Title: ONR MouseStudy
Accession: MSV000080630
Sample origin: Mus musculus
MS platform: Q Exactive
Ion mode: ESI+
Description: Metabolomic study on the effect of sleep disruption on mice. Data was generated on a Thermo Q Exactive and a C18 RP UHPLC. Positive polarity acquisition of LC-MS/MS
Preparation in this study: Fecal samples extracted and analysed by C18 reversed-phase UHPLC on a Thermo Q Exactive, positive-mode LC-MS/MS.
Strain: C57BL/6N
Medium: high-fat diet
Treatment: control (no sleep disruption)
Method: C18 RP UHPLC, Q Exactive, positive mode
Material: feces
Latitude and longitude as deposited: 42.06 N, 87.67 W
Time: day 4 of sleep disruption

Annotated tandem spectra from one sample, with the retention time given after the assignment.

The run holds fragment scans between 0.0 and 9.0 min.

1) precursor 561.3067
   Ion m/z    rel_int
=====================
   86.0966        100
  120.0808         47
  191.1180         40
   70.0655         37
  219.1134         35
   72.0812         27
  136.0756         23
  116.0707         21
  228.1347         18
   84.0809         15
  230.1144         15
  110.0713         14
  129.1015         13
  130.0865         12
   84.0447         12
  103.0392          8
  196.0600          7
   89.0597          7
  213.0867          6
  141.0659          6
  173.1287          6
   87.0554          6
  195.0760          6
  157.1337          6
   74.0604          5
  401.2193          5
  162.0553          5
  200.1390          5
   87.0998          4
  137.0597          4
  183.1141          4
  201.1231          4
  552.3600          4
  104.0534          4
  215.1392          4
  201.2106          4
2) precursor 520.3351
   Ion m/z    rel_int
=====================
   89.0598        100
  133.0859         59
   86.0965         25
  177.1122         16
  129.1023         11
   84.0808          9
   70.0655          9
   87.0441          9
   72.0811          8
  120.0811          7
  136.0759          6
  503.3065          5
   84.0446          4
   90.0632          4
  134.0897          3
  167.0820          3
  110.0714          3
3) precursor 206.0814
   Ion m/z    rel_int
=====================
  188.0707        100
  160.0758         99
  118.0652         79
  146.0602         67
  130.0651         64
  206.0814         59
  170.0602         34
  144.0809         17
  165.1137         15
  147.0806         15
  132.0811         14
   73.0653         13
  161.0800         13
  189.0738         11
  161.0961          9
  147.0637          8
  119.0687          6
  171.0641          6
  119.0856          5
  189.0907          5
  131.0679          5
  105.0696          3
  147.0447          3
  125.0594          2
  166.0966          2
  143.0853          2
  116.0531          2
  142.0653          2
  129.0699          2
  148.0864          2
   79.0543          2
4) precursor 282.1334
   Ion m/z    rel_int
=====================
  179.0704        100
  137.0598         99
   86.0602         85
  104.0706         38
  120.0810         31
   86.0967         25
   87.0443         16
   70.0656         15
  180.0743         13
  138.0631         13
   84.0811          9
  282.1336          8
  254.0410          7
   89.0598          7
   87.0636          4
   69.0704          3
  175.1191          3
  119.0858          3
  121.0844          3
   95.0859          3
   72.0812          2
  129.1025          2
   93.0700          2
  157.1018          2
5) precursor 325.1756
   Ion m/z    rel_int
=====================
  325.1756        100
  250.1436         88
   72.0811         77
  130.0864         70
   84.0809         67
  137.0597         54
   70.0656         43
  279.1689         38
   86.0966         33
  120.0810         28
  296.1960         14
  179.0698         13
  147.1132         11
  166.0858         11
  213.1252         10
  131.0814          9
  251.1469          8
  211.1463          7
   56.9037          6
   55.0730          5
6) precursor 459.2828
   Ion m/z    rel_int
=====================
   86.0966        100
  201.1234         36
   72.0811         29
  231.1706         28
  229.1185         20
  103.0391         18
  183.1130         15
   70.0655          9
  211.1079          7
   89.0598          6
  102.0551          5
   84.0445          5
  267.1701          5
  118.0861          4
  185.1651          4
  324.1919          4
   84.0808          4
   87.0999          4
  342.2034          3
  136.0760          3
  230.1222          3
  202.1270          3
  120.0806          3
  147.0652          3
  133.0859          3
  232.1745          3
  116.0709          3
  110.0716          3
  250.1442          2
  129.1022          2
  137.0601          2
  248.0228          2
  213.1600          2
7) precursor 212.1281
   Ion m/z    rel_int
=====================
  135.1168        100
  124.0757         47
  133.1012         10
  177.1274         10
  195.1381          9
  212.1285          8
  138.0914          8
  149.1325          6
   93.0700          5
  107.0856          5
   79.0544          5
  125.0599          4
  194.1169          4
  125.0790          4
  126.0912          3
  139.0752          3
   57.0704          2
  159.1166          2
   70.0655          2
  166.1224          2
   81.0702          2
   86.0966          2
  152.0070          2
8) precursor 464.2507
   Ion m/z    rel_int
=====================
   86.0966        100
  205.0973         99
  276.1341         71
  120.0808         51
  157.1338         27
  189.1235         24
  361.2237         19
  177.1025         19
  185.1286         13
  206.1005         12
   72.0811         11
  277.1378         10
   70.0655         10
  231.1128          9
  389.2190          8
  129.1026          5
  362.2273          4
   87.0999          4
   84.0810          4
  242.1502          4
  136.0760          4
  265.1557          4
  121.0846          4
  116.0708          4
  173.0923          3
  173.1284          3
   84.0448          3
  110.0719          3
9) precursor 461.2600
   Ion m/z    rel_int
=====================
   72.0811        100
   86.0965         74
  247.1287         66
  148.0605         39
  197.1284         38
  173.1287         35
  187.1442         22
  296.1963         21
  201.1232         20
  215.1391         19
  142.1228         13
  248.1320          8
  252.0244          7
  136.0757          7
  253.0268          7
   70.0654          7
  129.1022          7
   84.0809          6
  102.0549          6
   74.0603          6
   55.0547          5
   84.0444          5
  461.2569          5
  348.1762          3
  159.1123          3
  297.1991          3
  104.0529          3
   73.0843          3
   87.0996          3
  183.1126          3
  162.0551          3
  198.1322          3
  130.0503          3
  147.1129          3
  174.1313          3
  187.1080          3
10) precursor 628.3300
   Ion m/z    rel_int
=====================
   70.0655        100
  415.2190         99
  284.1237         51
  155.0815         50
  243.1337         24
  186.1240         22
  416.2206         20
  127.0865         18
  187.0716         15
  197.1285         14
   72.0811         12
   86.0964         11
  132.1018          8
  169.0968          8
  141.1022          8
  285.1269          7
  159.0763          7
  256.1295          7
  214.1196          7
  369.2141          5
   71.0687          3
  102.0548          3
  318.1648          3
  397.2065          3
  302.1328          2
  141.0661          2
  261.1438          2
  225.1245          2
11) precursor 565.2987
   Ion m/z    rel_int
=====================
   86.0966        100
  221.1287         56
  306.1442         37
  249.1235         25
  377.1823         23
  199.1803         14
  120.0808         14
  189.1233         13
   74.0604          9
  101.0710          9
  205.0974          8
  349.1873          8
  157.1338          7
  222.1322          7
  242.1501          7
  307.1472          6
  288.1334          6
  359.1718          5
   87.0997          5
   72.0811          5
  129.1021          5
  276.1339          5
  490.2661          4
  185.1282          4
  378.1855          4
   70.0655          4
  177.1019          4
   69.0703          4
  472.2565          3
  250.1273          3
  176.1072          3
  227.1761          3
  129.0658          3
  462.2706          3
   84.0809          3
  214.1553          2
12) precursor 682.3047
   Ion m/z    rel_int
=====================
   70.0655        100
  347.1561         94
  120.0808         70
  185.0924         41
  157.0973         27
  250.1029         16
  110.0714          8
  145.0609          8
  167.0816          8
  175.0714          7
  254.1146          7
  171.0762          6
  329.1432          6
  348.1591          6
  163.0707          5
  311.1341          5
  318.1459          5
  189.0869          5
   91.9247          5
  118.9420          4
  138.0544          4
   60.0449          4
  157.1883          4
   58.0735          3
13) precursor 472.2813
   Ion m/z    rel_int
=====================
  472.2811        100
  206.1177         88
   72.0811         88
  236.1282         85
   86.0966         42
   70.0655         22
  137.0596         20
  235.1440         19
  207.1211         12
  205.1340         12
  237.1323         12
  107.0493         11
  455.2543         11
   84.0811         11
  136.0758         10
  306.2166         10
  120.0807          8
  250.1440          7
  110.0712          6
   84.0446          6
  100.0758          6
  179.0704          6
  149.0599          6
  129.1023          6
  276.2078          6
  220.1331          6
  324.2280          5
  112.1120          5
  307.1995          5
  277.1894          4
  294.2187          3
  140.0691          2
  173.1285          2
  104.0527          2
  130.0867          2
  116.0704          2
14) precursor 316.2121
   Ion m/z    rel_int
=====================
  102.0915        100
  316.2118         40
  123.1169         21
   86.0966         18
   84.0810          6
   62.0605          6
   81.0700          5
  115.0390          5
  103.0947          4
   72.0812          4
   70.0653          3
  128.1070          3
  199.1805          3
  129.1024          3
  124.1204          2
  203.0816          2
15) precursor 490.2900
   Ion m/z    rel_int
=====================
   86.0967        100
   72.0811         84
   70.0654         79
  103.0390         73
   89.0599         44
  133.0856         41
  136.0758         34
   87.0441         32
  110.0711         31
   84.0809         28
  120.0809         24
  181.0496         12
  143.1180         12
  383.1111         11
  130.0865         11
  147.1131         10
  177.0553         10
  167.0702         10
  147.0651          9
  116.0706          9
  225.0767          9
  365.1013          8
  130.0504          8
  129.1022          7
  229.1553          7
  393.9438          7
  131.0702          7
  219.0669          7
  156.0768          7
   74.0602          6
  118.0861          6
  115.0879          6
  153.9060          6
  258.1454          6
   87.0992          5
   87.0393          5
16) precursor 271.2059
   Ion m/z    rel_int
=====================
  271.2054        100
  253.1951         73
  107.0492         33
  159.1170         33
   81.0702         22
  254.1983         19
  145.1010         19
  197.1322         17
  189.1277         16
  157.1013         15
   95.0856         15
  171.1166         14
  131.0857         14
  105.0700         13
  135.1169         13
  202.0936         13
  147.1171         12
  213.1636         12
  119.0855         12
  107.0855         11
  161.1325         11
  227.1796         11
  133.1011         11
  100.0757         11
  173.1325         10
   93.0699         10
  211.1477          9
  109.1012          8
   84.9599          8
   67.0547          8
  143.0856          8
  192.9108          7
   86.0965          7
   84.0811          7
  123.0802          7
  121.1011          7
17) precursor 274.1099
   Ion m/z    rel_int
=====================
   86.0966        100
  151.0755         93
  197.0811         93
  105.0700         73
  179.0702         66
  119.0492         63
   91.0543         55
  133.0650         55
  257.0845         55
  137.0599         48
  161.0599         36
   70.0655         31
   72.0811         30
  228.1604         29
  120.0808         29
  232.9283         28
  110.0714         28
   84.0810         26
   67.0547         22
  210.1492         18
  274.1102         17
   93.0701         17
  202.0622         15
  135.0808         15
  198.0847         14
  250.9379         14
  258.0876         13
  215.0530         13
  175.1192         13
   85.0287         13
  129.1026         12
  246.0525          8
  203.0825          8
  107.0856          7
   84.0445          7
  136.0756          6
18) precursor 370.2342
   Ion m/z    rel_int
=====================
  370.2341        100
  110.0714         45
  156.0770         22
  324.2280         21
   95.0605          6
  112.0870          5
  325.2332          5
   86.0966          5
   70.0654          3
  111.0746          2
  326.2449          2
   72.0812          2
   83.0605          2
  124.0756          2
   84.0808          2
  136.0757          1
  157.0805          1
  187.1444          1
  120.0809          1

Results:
1 (561.3067): Likely formula C27H40N6O7 ([M+H]+, ion C27H41N6O7+). Estimated probability 0.91. It comes off at 2.5 min.
Peaks: m/z 70.0655 C4H8N+; m/z 72.0812 C4H10N+; m/z 74.0604 C3H8NO+; m/z 84.0447 C4H6NO+; m/z 84.0809 C5H10N+; m/z 86.0966 C5H12N+; m/z 87.0554 C3H7N2O+; m/z 103.0392 C4H7O3+; m/z 110.0713 C5H8N3+; m/z 116.0707 C5H10NO2+; m/z 120.0808 C8H10N+; m/z 129.1015 C6H13N2O+; m/z 130.0865 C6H12NO2+; m/z 136.0756 C8H10NO+; m/z 137.0597 C8H9O2+; m/z 141.0659 C6H9N2O2+; m/z 157.1337 C8H17N2O+; m/z 162.0553 C9H8NO2+; m/z 173.1287 C8H17N2O2+; m/z 183.1141 C9H15N2O2+; m/z 191.1180 C11H15N2O+; m/z 195.0760 C9H11N2O3+; m/z 196.0600 C9H10NO4+; m/z 200.1390 C9H18N3O2+; m/z 201.1231 C9H17N2O3+; m/z 213.0867 C9H13N2O4+; m/z 219.1134 C12H15N2O2+; m/z 228.1347 C10H18N3O3+; m/z 230.1144 C9H16N3O4+
2 (520.3351): The ion is C22H50NO12+. It comes off at 2.4 min.
Peaks: m/z 87.0441 C4H7O2+; m/z 89.0598 C4H9O2+; m/z 133.0859 C6H13O3+; m/z 177.1122 C8H17O4+; m/z 503.3065 C22H47O12+ (loss of NH3)
3 (206.0814): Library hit: Indolelactic acid; C11H11NO3; [M+H]+; C(=O)(O)C(O)Cc1c[nH]c2ccccc12. It comes off at 2.4 min.
Peaks: m/z 118.0652 C8H8N+ (piece *c1c[nH]c2ccccc12); m/z 130.0651 C9H8N+ indolylmethyl (quinolinium); m/z 132.0811 C9H10N+ (piece *Cc1c[nH]c2ccccc12); m/z 142.0653 C10H8N+ (loss of CH2O2 + H2O); m/z 144.0809 C10H10N+ (loss of CH2O3); m/z 146.0602 C9H8NO+ (loss of C2H4O2); m/z 160.0758 C10H10NO+ (loss of CH2O2); m/z 170.0602 C11H8NO+ (loss of 2 H2O); m/z 188.0707 C11H10NO2+ (loss of H2O); m/z 206.0814 precursor
4 (282.1334): Likely formula C14H19NO5 ([M+H]+, ion C14H20NO5+). It comes off at 2.1 min.
Possible structures for C14H19NO5 [M+H]+ (probability): COc1cc(CCC(=O)NCCCC(=O)O)ccc1O: 0.48; none of these: 0.52
Peaks: m/z 70.0656 C4H8N+; m/z 84.0811 C5H10N+ (loss of C9H10O5); m/z 86.0602 C4H8NO+ (loss of C10H12O4); m/z 86.0967 C5H12N+ (loss of C9H8O5); m/z 87.0443 C4H7O2+ (loss of C10H13NO3); m/z 89.0598 C4H9O2+ (loss of C10H11NO3); m/z 104.0706 C4H10NO2+ (loss of C10H10O3); m/z 120.0810 C8H10N+ (loss of C6H10O5); m/z 137.0598 C8H9O2+ (loss of C6H11NO3); m/z 179.0704 C10H11O3+ (loss of C4H9NO2); m/z 282.1336 precursor
5 (325.1756): Likely formula C16H24N2O5 ([M+H]+, ion C16H25N2O5+). It comes off at 1.4 min.
Peaks: m/z 70.0656 C4H8N+; m/z 72.0811 C4H10N+; m/z 84.0809 C5H10N+; m/z 86.0966 C5H12N+; m/z 120.0810 C8H10N+; m/z 130.0864 C6H12NO2+ (loss of C10H13NO3); m/z 131.0814 C5H11N2O2+ (loss of C11H14O3); m/z 137.0597 C8H9O2+ (loss of C8H16N2O3); m/z 147.1132 C6H15N2O2+ (loss of C10H10O3); m/z 166.0858 C9H12NO2+ (loss of C7H13NO3); m/z 179.0698 C10H11O3+ (loss of C6H14N2O2); m/z 250.1436 C14H20NO3+ (loss of C2H5NO2); m/z 279.1689 C15H23N2O3+ (loss of CH2O2); m/z 325.1756 precursor
6 (459.2828): Likely formula C21H38N4O7 ([M+H]+, ion C21H39N4O7+). Estimated probability 1.00. It comes off at 2.2 min.
Possible structures for C21H38N4O7 [M+H]+ (probability): CC(C)CC(NC(=O)C(NC(=O)C(N)CCC(=O)O)C(C)C)C(=O)NC(C(=O)O)C(C)C (in silico): 0.16; none of these: 0.84
Peaks: m/z 70.0655 C4H8N+; m/z 72.0811 C4H10N+; m/z 84.0445 C4H6NO+; m/z 86.0966 C5H12N+; m/z 89.0598 C4H9O2+; m/z 102.0551 C4H8NO2+; m/z 103.0391 C4H7O3+; m/z 118.0861 C5H12NO2+; m/z 183.1130 C9H15N2O2+; m/z 201.1234 C9H17N2O3+; m/z 211.1079 C10H15N2O3+; m/z 229.1185 C10H17N2O4+; m/z 231.1706 C11H23N2O3+; m/z 267.1701 C14H23N2O3+ (loss of C7H16N2O4)
7 (212.1281): The ion is C11H18NO3+. Estimated probability 0.93. It comes off at 2.2 min.
Peaks: m/z 79.0544 C6H7+ (loss of C5H11NO3); m/z 93.0700 C7H9+ (loss of C4H9NO3); m/z 107.0856 C8H11+ (loss of C3H7NO3); m/z 124.0757 C7H10NO+ (loss of C4H8O2); m/z 125.0599 C7H9O2+ (loss of C4H9NO); m/z 133.1012 C10H13+ (loss of CH5NO3); m/z 135.1168 C10H15+ (loss of CH3NO3); m/z 138.0914 C8H12NO+ (loss of C3H6O2); m/z 212.1285 precursor
8 (464.2507): Likely formula C22H33N5O6 ([M+H]+, ion C22H34N5O6+). Estimated probability 0.95. It comes off at 2.1 min.
Possible structures for C22H33N5O6 [M+H]+ (probability): CCC(C)C(NC(=O)C(C)NC(=O)CNC(=O)C(N)Cc1ccccc1)C(=O)NCC(=O)O (in silico): 0.16; none of these: 0.84
Peaks: m/z 70.0655 C4H8N+; m/z 72.0811 C4H10N+; m/z 86.0966 C5H12N+; m/z 120.0808 C8H10N+; m/z 129.1026 C6H13N2O+; m/z 157.1338 C8H17N2O+; m/z 177.1025 C10H13N2O+; m/z 185.1286 C9H17N2O2+; m/z 189.1235 C8H17N2O3+; m/z 205.0973 C11H13N2O2+; m/z 231.1128 C13H15N2O2+; m/z 276.1341 C14H18N3O3+ (loss of C8H16N2O3); m/z 361.2237 C19H29N4O3+ (loss of C3H5NO3); m/z 389.2190 C20H29N4O4+ (loss of C2H5NO2)
9 (461.2600): Likely formula C20H36N4O8 ([M+H]+, ion C20H37N4O8+). It comes off at 1.7 min.
Possible structures for C20H36N4O8 [M+H]+ (probability): CC(C)CC(N)C(=O)NC(C(=O)NC(C(=O)NC(CCC(=O)O)C(=O)O)C(C)C)C(C)O (in silico): 0.07; CCC(C)C(N)C(=O)NC(C(=O)NC(C(=O)NC(CCC(=O)O)C(=O)O)C(C)C)C(C)O (in silico): 0.04; none of these: 0.89
Peaks: m/z 55.0547 C4H7+; m/z 70.0654 C4H8N+; m/z 72.0811 C4H10N+; m/z 74.0603 C3H8NO+; m/z 84.0444 C4H6NO+; m/z 84.0809 C5H10N+; m/z 86.0965 C5H12N+; m/z 102.0549 C4H8NO2+; m/z 129.1022 C6H13N2O+; m/z 136.0757 C8H10NO+; m/z 142.1228 C8H16NO+; m/z 148.0605 C5H10NO4+; m/z 173.1287 C8H17N2O2+; m/z 187.1442 C9H19N2O2+; m/z 197.1284 C10H17N2O2+; m/z 201.1232 C9H17N2O3+; m/z 215.1391 C10H19N2O3+; m/z 247.1287 C10H19N2O5+; m/z 252.0244 C9H6N3O6+; m/z 296.1963 C15H26N3O3+ (loss of C5H11NO5); m/z 461.2569 precursor
10 (628.3300): Likely formula C27H45N7O10 ([M+H]+, ion C27H46N7O10+). It comes off at 2.1 min.
Peaks: m/z 70.0655 C4H8N+; m/z 72.0811 C4H10N+; m/z 86.0964 C5H12N+; m/z 127.0865 C6H11N2O+; m/z 132.1018 C6H14NO2+; m/z 141.1022 C7H13N2O+; m/z 155.0815 C7H11N2O2+; m/z 159.0763 C6H11N2O3+; m/z 169.0968 C8H13N2O2+; m/z 186.1240 C8H16N3O2+; m/z 197.1285 C10H17N2O2+; m/z 214.1196 C9H16N3O3+; m/z 415.2190 C18H31N4O7+
11 (565.2987): Likely formula C26H40N6O8 ([M+H]+, ion C26H41N6O8+). It comes off at 2.3 min.
Peaks: m/z 72.0811 C4H10N+; m/z 74.0604 C3H8NO+; m/z 86.0966 C5H12N+; m/z 101.0710 C4H9N2O+; m/z 120.0808 C8H10N+; m/z 129.1021 C6H13N2O+; m/z 157.1338 C8H17N2O+; m/z 185.1282 C9H17N2O2+; m/z 189.1233 C8H17N2O3+; m/z 199.1803 C11H23N2O+; m/z 205.0974 C11H13N2O2+; m/z 221.1287 C12H17N2O2+; m/z 242.1501 C11H20N3O3+; m/z 249.1235 C13H17N2O3+; m/z 276.1339 C14H18N3O3+; m/z 288.1334 C15H18N3O3+; m/z 306.1442 C15H20N3O4+; m/z 377.1823 C18H25N4O5+ (loss of C8H16N2O3); m/z 490.2661 C24H36N5O6+ (loss of C2H5NO2)
12 (682.3047): The ion is C29H44N7O12+. It comes off at 1.8 min.
Peaks: m/z 70.0655 C4H8N+; m/z 110.0714 C5H8N3+; m/z 120.0808 C8H10N+; m/z 138.0544 C7H8NO2+; m/z 145.0609 C5H9N2O3+; m/z 157.0973 C7H13N2O2+; m/z 163.0707 C5H11N2O4+; m/z 167.0816 C8H11N2O2+; m/z 171.0762 C7H11N2O3+; m/z 185.0924 C8H13N2O3+
13 (472.2813): Likely formula C26H37N3O5 ([M+H]+, ion C26H38N3O5+). It comes off at 2.4 min.
Possible structures for C26H37N3O5 [M+H]+ (probability): COc1cc(CCC(=O)NCCCN(CCCCN)C(=O)CCc2ccc(O)cc2)ccc1O (in silico): 0.12; COc1cc(CCC(=O)N(CCCCN)CCCNC(=O)CCc2ccc(O)cc2)ccc1O (in silico): 0.05; none of these: 0.83
Peaks: m/z 70.0655 C4H8N+; m/z 72.0811 C4H10N+; m/z 84.0446 C4H6NO+; m/z 84.0811 C5H10N+; m/z 86.0966 C5H12N+; m/z 100.0758 C5H10NO+; m/z 107.0493 C7H7O+; m/z 110.0712 C5H8N3+; m/z 112.1120 C7H14N+; m/z 120.0807 C8H10N+; m/z 129.1023 C6H13N2O+; m/z 136.0758 C8H10NO+; m/z 137.0596 C8H9O2+; m/z 149.0599 C9H9O2+; m/z 179.0704 C10H11O3+; m/z 205.1340 C12H17N2O+; m/z 206.1177 C12H16NO2+; m/z 220.1331 C13H18NO2+; m/z 235.1440 C13H19N2O2+; m/z 236.1282 C13H18NO3+; m/z 250.1440 C14H20NO3+; m/z 276.2078 C16H26N3O+ (loss of C10H12O4); m/z 277.1894 C16H25N2O2+ (loss of C10H13NO3); m/z 306.2166 C17H28N3O2+ (loss of C9H10O3); m/z 307.1995 C17H27N2O3+ (loss of C9H11NO2); m/z 324.2280 C17H30N3O3+ (loss of C9H8O2); m/z 455.2543 C26H35N2O5+ (loss of NH3); m/z 472.2811 precursor
14 (316.2121): Likely formula C16H29NO5 ([M+H]+, ion C16H30NO5+). It comes off at 1.8 min.
Possible structures for C16H29NO5 [M+H]+ (probability): COC(=O)CCC(=O)OCCN1C(C)(C)CC(O)CC1(C)C: 0.10; CC1(C)CC(OC(=O)CCCC(=O)O)CC(C)(C)N1CCO (in silico): 0.04; COC(=O)CCC(=O)OC1CC(C)(C)N(CCO)C(C)(C)C1 (in silico): 0.04; none of these: 0.82
Peaks: m/z 62.0605 C2H8NO+; m/z 81.0700 C6H9+; m/z 84.0810 C5H10N+; m/z 86.0966 C5H12N+; m/z 102.0915 C5H12NO+; m/z 115.0390 C5H7O3+; m/z 123.1169 C9H15+ (loss of C7H15NO5); m/z 316.2118 precursor
15 (490.2900): The ion is C26H40N3O6+. This ion alone may not settle the call. Estimated probability 0.92. It comes off at 2.3 min.
Peaks: m/z 70.0654 C4H8N+; m/z 72.0811 C4H10N+; m/z 74.0602 C3H8NO+; m/z 84.0809 C5H10N+; m/z 86.0967 C5H12N+; m/z 87.0441 C4H7O2+; m/z 103.0390 C4H7O3+; m/z 110.0711 C5H8N3+; m/z 116.0706 C5H10NO2+; m/z 118.0861 C5H12NO2+; m/z 120.0809 C8H10N+; m/z 129.1022 C6H13N2O+; m/z 130.0504 C5H8NO3+; m/z 130.0865 C6H12NO2+; m/z 131.0702 C6H11O3+; m/z 136.0758 C8H10NO+; m/z 143.1180 C7H15N2O+; m/z 147.0651 C6H11O4+; m/z 147.1131 C6H15N2O2+; m/z 156.0768 C6H10N3O2+; m/z 167.0702 C9H11O3+; m/z 177.0553 C10H9O3+; m/z 181.0496 C9H9O4+; m/z 225.0767 C11H13O5+; m/z 229.1553 C11H21N2O3+; m/z 258.1454 C11H20N3O4+
16 (271.2059): The ion is C19H27O+. Estimated probability 1.00. It comes off at 2.4 min.
Peaks: m/z 67.0547 C5H7+; m/z 81.0702 C6H9+ (loss of C13H18O); m/z 93.0699 C7H9+ (loss of C12H18O); m/z 95.0856 C7H11+ (loss of C12H16O); m/z 105.0700 C8H9+ (loss of C11H18O); m/z 107.0492 C7H7O+ (loss of C12H20); m/z 107.0855 C8H11+ (loss of C11H16O); m/z 109.1012 C8H13+ (loss of C11H14O); m/z 119.0855 C9H11+ (loss of C10H16O); m/z 121.1011 C9H13+ (loss of C10H14O); m/z 123.0802 C8H11O+ (loss of C11H16); m/z 131.0857 C10H11+ (loss of C9H16O); m/z 133.1011 C10H13+ (loss of C9H14O); m/z 135.1169 C10H15+ (loss of C9H12O); m/z 143.0856 C11H11+ (loss of C8H16O); m/z 145.1010 C11H13+ (loss of C8H14O); m/z 147.1171 C11H15+ (loss of C8H12O); m/z 157.1013 C12H13+ (loss of C7H14O); m/z 159.1170 C12H15+ (loss of C7H12O); m/z 161.1325 C12H17+ (loss of C7H10O); m/z 171.1166 C13H15+ (loss of C6H12O); m/z 173.1325 C13H17+ (loss of C6H10O); m/z 189.1277 C13H17O+ (loss of C6H10); m/z 197.1322 C15H17+ (loss of C4H10O); m/z 211.1477 C16H19+ (loss of C3H8O); m/z 213.1636 C16H21+ (loss of C3H6O); m/z 227.1796 C17H23+ (loss of C2H4O); m/z 253.1951 C19H25+ (loss of H2O); m/z 271.2054 precursor
17 (274.1099): The ion is C12H20NO4S+. Estimated probability 0.92. It comes off at 1.9 min.
Peaks: m/z 67.0547 C5H7+; m/z 70.0655 C4H8N+; m/z 72.0811 C4H10N+; m/z 84.0445 C4H6NO+ (loss of C8H14O3S); m/z 84.0810 C5H10N+ (loss of C7H10O4S); m/z 85.0287 C4H5O2+ (loss of C8H15NO2S); m/z 86.0966 C5H12N+ (loss of C7H8O4S); m/z 91.0543 C7H7+ (loss of C5H13NO4S); m/z 93.0701 C7H9+ (loss of C5H11NO4S); m/z 105.0700 C8H9+ (loss of C4H11NO4S); m/z 107.0856 C8H11+ (loss of C4H9NO4S); m/z 119.0492 C8H7O+ (loss of C4H13NO3S); m/z 120.0808 C8H10N+ (loss of C4H10O4S); m/z 133.0650 C9H9O+ (loss of C3H11NO3S); m/z 135.0808 C9H11O+ (loss of C3H9NO3S); m/z 136.0756 C8H10NO+ (loss of C4H10O3S); m/z 137.0599 C8H9O2+ (loss of C4H11NO2S); m/z 151.0755 C9H11O2+ (loss of C3H9NO2S); m/z 161.0599 C10H9O2+ (loss of C2H11NO2S); m/z 179.0702 C10H11O3+ (loss of C2H9NOS); m/z 197.0811 C10H13O4+ (loss of C2H7NS); m/z 210.1492 C12H20NO2+ (loss of O2S); m/z 257.0845 C12H17O4S+ (loss of NH3); m/z 274.1102 precursor
18 (370.2342): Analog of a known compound (CCCCCCCCCCCC(=O)NC(Cc1c[nH]cn1)C(=O)O); mass difference +31.9898, +O2. That gives C18H31N3O5 ([M+H]+). The formula is firmer than the structure. It comes off at 2.1 min.
Peaks: m/z 83.0605 C4H7N2+; m/z 95.0605 C5H7N2+; m/z 110.0714 C5H8N3+; m/z 112.0870 C5H10N3+; m/z 156.0770 C6H10N3O2+; m/z 324.2280 C17H30N3O3+ (loss of CH2O2); m/z 370.2341 precursor
